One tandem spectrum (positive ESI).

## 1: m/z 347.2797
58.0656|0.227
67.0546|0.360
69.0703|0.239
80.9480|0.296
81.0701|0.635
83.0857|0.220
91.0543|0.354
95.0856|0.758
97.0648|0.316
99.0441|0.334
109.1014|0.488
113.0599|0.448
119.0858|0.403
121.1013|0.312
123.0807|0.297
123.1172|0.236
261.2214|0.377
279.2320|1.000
Likely formula C19H38O5 ([M+H]+, ion C19H39O5+). Class: Fatty Acyls. It comes off at 4.4 min.
Peak formulas, by exact mass: 279.2320: C18H31O2+ loss of CH8O3; 261.2214: C18H29O+ loss of CH10O4; 123.1172: C9H15+; 121.1013: C9H13+; 119.0858: C9H11+; 113.0599: C6H9O2+; 109.1014: C8H13+; 99.0441: C5H7O2+; 97.0648: C6H9O+; 95.0856: C7H11+; 91.0543: C7H7+; 83.0857: C6H11+; 81.0701: C6H9+; 69.0703: C5H9+; 67.0546: C5H7+

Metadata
Source: Mus musculus
Acquired on: Q Exactive
Run details: material: feces; treatment: mono-colonized with Bacteroides ovatus
Project: Mono-Colonized GF Reporter Mice
MassIVE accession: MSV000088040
